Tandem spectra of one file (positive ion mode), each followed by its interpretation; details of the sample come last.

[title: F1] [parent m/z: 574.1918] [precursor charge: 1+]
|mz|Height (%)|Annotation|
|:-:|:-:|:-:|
|70.0657|84|C4H8N+|
|130.0865|52|C6H12NO2+|
|202.1072|17|C9H16NO4+|
|232.1179|100|C10H18NO5+|
|301.0702|18|C16H13O6+|
|313.0695|14|C17H13O6+|
|325.0709|22|C18H13O6+|
|329.0664|14|C17H13O7+|
|343.0823|27|C18H15O7+|
|367.0812|23|C20H15O7+|
|391.0820|14||
|409.0907|21|C22H17O8+ (loss of C6H15NO4)|
|427.1026|17|C22H19O9+ (loss of C6H13NO3)|
|445.1129|24|C22H21O10+ (loss of C6H11NO2)|
|469.1128|16|C24H21O10+ (loss of C4H11NO2)|
|487.1234|35|C24H23O11+ (loss of C4H9NO)|
|556.1807|63|C28H30NO11+ (loss of H2O)|
|574.1872|44|C28H32NO12+ precursor|
Composition C28H32NO12+; not identified further. RT = 4.2 min

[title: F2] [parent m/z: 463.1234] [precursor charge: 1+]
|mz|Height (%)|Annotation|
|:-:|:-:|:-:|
|137.0601|12|C8H9O2+|
|297.1114|8|C18H17O4+ (loss of C4H6O7)|
|301.0706|19|C16H13O6+ (loss of C6H10O5)|
|313.0700|33|C17H13O6+ (loss of C5H10O5)|
|325.0686|11||
|343.0809|100|C18H15O7+ (loss of C4H8O4)|
|353.1006|7|C20H17O6+ (loss of C2H6O5)|
|367.0807|37|C20H15O7+ (loss of C2H8O4)|
|373.0899|8||
|381.0972|12|C21H17O7+ (loss of CH6O4)|
|397.0913|40|C21H17O8+ (loss of CH6O3)|
|409.0915|22|C22H17O8+ (loss of 3 H2O)|
|427.0491|4||
|427.1024|60|C22H19O9+ (loss of 2 H2O)|
|445.1125|63|C22H21O10+ (loss of H2O)|
|463.1218|87|C22H23O11+ precursor|
Composition C22H23O11+; not identified further. Likely class: Flavonoids. RT = 4.1 min

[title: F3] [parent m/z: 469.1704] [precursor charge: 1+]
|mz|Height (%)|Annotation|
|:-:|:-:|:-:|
|123.0440|14|C7H7O2+|
|155.0701|31|C8H11O3+|
|167.0703|8|C9H11O3+|
|181.0497|14|C9H9O4+|
|183.0651|100|C9H11O4+|
|195.0655|5|C10H11O4+|
|208.0727|7||
|209.0805|6|C11H13O4+|
|225.0755|18|C11H13O5+|
|226.0845|7||
Composition C22H29O11+; not identified further. RT = 4.1 min

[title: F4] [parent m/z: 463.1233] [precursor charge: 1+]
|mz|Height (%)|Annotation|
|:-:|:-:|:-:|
|301.0706|100|C16H13O6+ (loss of C6H10O5)|
|313.0710|14|C17H13O6+ (loss of C5H10O5)|
|325.0687|5||
|343.0812|46|C18H15O7+ (loss of C4H8O4)|
|367.0816|17|C20H15O7+ (loss of C2H8O4)|
|381.0958|7|C21H17O7+ (loss of CH6O4)|
|397.0923|18|C21H17O8+ (loss of CH6O3)|
|409.0900|13|C22H17O8+ (loss of 3 H2O)|
|427.1018|31|C22H19O9+ (loss of 2 H2O)|
|445.1134|31|C22H21O10+ (loss of H2O)|
|463.1217|59|C22H23O11+ precursor|
Composition C22H23O11+; not identified further. Likely class: Flavonoids. RT = 4.2 min

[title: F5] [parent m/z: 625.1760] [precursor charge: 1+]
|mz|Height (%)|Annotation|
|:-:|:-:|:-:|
|301.0701|9|C16H13O6+|
|313.0692|8|C17H13O6+|
|325.0717|5|C18H13O6+|
|343.0814|44|C18H15O7+|
|367.0827|7|C20H15O7+|
|397.0915|8|C21H17O8+|
|409.0908|6||
|427.1025|23|C22H19O9+ (loss of C6H14O7)|
|445.1132|44|C22H21O10+ (loss of C6H12O6)|
|463.1233|100|C22H23O11+ (loss of C6H10O5)|
Composition C28H33O16+; not identified further. RT = 4.2 min

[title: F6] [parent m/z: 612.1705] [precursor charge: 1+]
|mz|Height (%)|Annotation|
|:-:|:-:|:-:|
|209.0805|4|C11H13O4+|
|287.0558|5|C15H11O6+|
|288.0596|4||
|303.0504|7|C15H11O7+|
|304.0533|9||
|474.1185|70|C26H20NO8+ (loss of C4H10O5)|
|504.1284|5|C27H22NO9+ (loss of C3H8O4)|
|594.1605|100|C30H28NO12+ (loss of H2O)|
|612.1765|16|C30H30NO13+ precursor|
C30H30NO13+ fits the precursor and fragments; [M+H]+ of C30H29NO13. Structure not assigned. RT = 4.2 min

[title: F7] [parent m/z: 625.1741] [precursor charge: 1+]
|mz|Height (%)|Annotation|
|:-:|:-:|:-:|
|301.0712|23|C16H13O6+|
|313.0722|18||
|343.0811|48|C18H15O7+|
|367.0815|16|C20H15O7+|
|373.0895|5||
|397.0916|13|C21H17O8+|
|409.0899|10||
|425.3880|4||
|427.1025|24|C22H19O9+ (loss of C6H14O7)|
|445.1131|41|C22H21O10+ (loss of C6H12O6)|
|463.1233|100|C22H23O11+ (loss of C6H10O5)|
|625.1785|8|C28H33O16+ precursor|
Composition C28H33O16+; not identified further. RT = 4.1 min

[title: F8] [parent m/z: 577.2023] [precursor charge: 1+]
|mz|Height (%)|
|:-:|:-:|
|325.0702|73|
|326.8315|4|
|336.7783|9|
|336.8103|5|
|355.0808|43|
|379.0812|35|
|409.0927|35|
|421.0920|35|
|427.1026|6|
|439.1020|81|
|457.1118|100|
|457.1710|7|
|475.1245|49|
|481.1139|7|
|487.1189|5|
Not annotated. RT = 4.1 min

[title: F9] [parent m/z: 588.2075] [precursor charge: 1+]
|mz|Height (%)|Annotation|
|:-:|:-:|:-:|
|84.0813|100|C5H10N+|
|144.1019|38|C7H14NO2+|
|209.0805|5|C11H13O4+|
|216.1236|15|C10H18NO4+|
|246.1334|59|C11H20NO5+|
|313.0711|10|C17H13O6+|
|325.0706|11|C18H13O6+|
|343.0811|11|C18H15O7+|
|367.0798|11|C20H15O7+|
|409.0918|6|C22H17O8+ (loss of C7H17NO4)|
|427.1032|9|C22H19O9+ (loss of C7H15NO3)|
|445.1143|10|C22H21O10+ (loss of C7H13NO2)|
|469.1163|4||
|487.1224|7|C24H23O11+ (loss of C5H11NO)|
|570.1974|29|C29H32NO11+ (loss of H2O)|
|588.2079|57|C29H34NO12+ precursor|
Composition C29H34NO12+; not identified further. RT = 4.1 min

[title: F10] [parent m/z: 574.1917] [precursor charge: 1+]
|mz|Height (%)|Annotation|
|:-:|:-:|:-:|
|70.0658|70|C4H8N+|
|130.0864|50|C6H12NO2+|
|172.0965|7|C8H14NO3+|
|202.1072|14|C9H16NO4+|
|232.1178|100|C10H18NO5+|
|301.0706|7|C16H13O6+|
|313.0703|14|C17H13O6+|
|325.0701|18|C18H13O6+|
|343.0805|20|C18H15O7+|
|367.0812|17|C20H15O7+|
|391.0813|10||
|409.0909|17|C22H17O8+ (loss of C6H15NO4)|
|427.1016|16|C22H19O9+ (loss of C6H13NO3)|
|445.1120|19|C22H21O10+ (loss of C6H11NO2)|
|469.1115|17|C24H21O10+ (loss of C4H11NO2)|
|487.1235|24|C24H23O11+ (loss of C4H9NO)|
|556.1818|56|C28H30NO11+ (loss of H2O)|
|574.1913|32|C28H32NO12+ precursor|
Composition C28H32NO12+; not identified further. RT = 4.2 min

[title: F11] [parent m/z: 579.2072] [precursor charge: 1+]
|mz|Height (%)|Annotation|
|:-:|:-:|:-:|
|167.0703|89|C9H11O3+|
|173.0598|14|C11H9O2+|
|181.0495|19|C9H9O4+|
|205.0859|5|C12H13O3+|
|233.0807|25|C13H13O4+|
|235.0962|17|C13H15O4+|
|387.1436|65|C21H23O7+ (loss of C7H12O6)|
|417.1544|42|C22H25O8+ (loss of C6H10O5)|
|579.2071|100|C28H35O13+ precursor|
Composition C28H35O13+; not identified further. Likely class: Lignan glycosides. RT = 4.2 min

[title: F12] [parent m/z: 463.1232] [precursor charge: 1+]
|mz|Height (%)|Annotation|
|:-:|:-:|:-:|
|137.0592|8|C8H9O2+|
|301.0362|4||
|301.0704|76|C16H13O6+ (loss of C6H10O5)|
|313.0703|33|C17H13O6+ (loss of C5H10O5)|
|325.0695|9|C18H13O6+ (loss of C4H10O5)|
|343.0811|100|C18H15O7+ (loss of C4H8O4)|
|353.1023|6|C20H17O6+ (loss of C2H6O5)|
|367.0815|40|C20H15O7+ (loss of C2H8O4)|
|373.0932|6|C19H17O8+ (loss of C3H6O3)|
|381.0951|10|C21H17O7+ (loss of CH6O4)|
|397.0918|39|C21H17O8+ (loss of CH6O3)|
|409.0921|22|C22H17O8+ (loss of 3 H2O)|
|427.0487|4||
|427.1024|67|C22H19O9+ (loss of 2 H2O)|
|445.1125|72|C22H21O10+ (loss of H2O)|
|463.1212|91|C22H23O11+ precursor|
Composition C22H23O11+; not identified further. Likely class: Flavonoids. RT = 4.2 min

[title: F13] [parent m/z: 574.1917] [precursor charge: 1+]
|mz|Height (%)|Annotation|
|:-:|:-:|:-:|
|70.0658|78|C4H8N+|
|130.0865|65|C6H12NO2+|
|202.1073|25|C9H16NO4+|
|232.1176|100|C10H18NO5+|
|301.0717|18|C16H13O6+|
|313.0705|15|C17H13O6+|
|325.0714|27|C18H13O6+|
|337.0705|11|C19H13O6+|
|343.0805|26|C18H15O7+|
|367.0827|29|C20H15O7+|
|385.0908|10|C20H17O8+ (loss of C8H15NO4)|
|409.0930|22|C22H17O8+ (loss of C6H15NO4)|
|427.1027|31|C22H19O9+ (loss of C6H13NO3)|
|445.1145|19|C22H21O10+ (loss of C6H11NO2)|
|469.1131|15|C24H21O10+ (loss of C4H11NO2)|
|487.1225|31|C24H23O11+ (loss of C4H9NO)|
|556.1804|63|C28H30NO11+ (loss of H2O)|
|574.1899|47|C28H32NO12+ precursor|
Composition C28H32NO12+; not identified further. RT = 4.1 min

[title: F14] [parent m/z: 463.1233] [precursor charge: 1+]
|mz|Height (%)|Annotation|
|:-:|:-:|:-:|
|137.0591|13|C8H9O2+|
|151.0391|4|C8H7O3+|
|297.1106|8||
|301.0714|18|C16H13O6+ (loss of C6H10O5)|
|309.1119|5|C19H17O4+ (loss of C3H6O7)|
|313.0701|36|C17H13O6+ (loss of C5H10O5)|
|325.0690|10||
|343.0810|100|C18H15O7+ (loss of C4H8O4)|
|353.1003|6|C20H17O6+ (loss of C2H6O5)|
|367.0818|33|C20H15O7+ (loss of C2H8O4)|
|373.0913|7|C19H17O8+ (loss of C3H6O3)|
|381.0997|11||
|397.0916|42|C21H17O8+ (loss of CH6O3)|
|409.0902|20|C22H17O8+ (loss of 3 H2O)|
|427.1024|63|C22H19O9+ (loss of 2 H2O)|
|445.1121|67|C22H21O10+ (loss of H2O)|
|445.1711|5||
|463.1218|86|C22H23O11+ precursor|
Composition C22H23O11+; not identified further. Likely class: Flavonoids. RT = 4.2 min

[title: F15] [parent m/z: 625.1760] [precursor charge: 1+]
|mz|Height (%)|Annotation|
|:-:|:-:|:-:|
|301.0703|7|C16H13O6+|
|313.0705|7|C17H13O6+|
|325.0698|5|C18H13O6+|
|343.0810|37|C18H15O7+|
|367.0813|8|C20H15O7+|
|397.0919|8|C21H17O8+|
|409.0927|7||
|427.1030|22|C22H19O9+ (loss of C6H14O7)|
|445.1124|37|C22H21O10+ (loss of C6H12O6)|
|463.1231|100|C22H23O11+ (loss of C6H10O5)|
|625.1789|5|C28H33O16+ precursor|
Composition C28H33O16+; not identified further. RT = 4.2 min

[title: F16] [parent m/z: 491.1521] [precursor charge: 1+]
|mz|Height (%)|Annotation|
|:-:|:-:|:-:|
|205.0470|78|C9H10NaO4+|
|266.0759|47|C11H15NaO6+•|
|267.0829|12|C11H16NaO6+|
|329.0693|4||
|399.1050|4|C19H20NaO8+ (loss of C3H8O3)|
|461.1400|5|C21H26NaO10+ (loss of CH2O)|
|491.1520|100|C22H28NaO11+ precursor|
Ion C22H28NaO11+, likely [M+Na]+ of C22H28O11; structure open. RT = 4.1 min.
Ranked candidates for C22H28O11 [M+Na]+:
  COc1cc(C(=O)C(CO)Oc2c(OC)cc(C(O)C(O)CO)cc2OC)cc(OC)c1O (in silico) (0.19)
  none of these (0.81)

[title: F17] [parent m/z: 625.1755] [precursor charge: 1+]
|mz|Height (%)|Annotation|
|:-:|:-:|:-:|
|301.0702|20|C16H13O6+|
|313.0701|17|C17H13O6+|
|325.0704|4|C18H13O6+|
|343.0813|49|C18H15O7+|
|367.0811|19|C20H15O7+|
|381.0985|5|C21H17O7+|
|397.0914|16|C21H17O8+|
|409.0927|13||
|427.1028|33|C22H19O9+ (loss of C6H14O7)|
|445.1129|50|C22H21O10+ (loss of C6H12O6)|
|446.1600|4||
|447.1659|8|C23H27O9+ (loss of C5H6O7)|
|463.1237|100|C22H23O11+ (loss of C6H10O5)|
|463.1815|5||
|608.1718|15|C28H32O15+•|
|625.1733|5|C28H33O16+ precursor|
Composition C28H33O16+; not identified further. RT = 4.1 min

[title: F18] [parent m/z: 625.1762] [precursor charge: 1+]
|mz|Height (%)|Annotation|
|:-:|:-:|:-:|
|301.0694|10|C16H13O6+|
|313.0707|6|C17H13O6+|
|325.0692|6|C18H13O6+|
|343.0807|44|C18H15O7+|
|367.0819|5|C20H15O7+|
|397.0929|11|C21H17O8+|
|409.0925|6||
|427.1022|27|C22H19O9+ (loss of C6H14O7)|
|445.1133|45|C22H21O10+ (loss of C6H12O6)|
|463.1237|100|C22H23O11+ (loss of C6H10O5)|
|625.1818|8|C28H33O16+ precursor|
Composition C28H33O16+; not identified further. RT = 4.2 min

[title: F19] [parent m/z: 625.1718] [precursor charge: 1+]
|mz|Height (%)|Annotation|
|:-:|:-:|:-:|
|301.0711|10|C16H13O6+|
|313.0704|6|C17H13O6+|
|325.0709|5|C18H13O6+|
|343.0809|42|C18H15O7+|
|367.0801|8|C20H15O7+|
|397.0931|9|C21H17O8+|
|409.0918|7||
|427.1022|25|C22H19O9+ (loss of C6H14O7)|
|445.1126|43|C22H21O10+ (loss of C6H12O6)|
|446.1594|7||
|447.1672|10||
|463.1240|100|C22H23O11+ (loss of C6H10O5)|
|463.1860|10||
|492.1699|5||
|608.1748|23|C28H32O15+•|
Composition C28H33O16+; not identified further. RT = 4.1 min

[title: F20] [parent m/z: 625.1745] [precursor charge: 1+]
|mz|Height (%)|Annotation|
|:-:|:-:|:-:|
|301.0706|10|C16H13O6+|
|313.0714|6|C17H13O6+|
|325.0701|6|C18H13O6+|
|343.0807|38|C18H15O7+|
|367.0811|9|C20H15O7+|
|397.0925|9|C21H17O8+|
|409.0898|8||
|427.1024|23|C22H19O9+ (loss of C6H14O7)|
|445.1134|42|C22H21O10+ (loss of C6H12O6)|
|463.1235|100|C22H23O11+ (loss of C6H10O5)|
Composition C28H33O16+; not identified further. RT = 4.1 min

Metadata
Organism or sample type: Cytisus scoparius
MS platform: Orbitrap Fusion
Setting: botanical garden, adult live plants
Dataset: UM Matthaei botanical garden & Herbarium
Tags: Plant peptides
Repository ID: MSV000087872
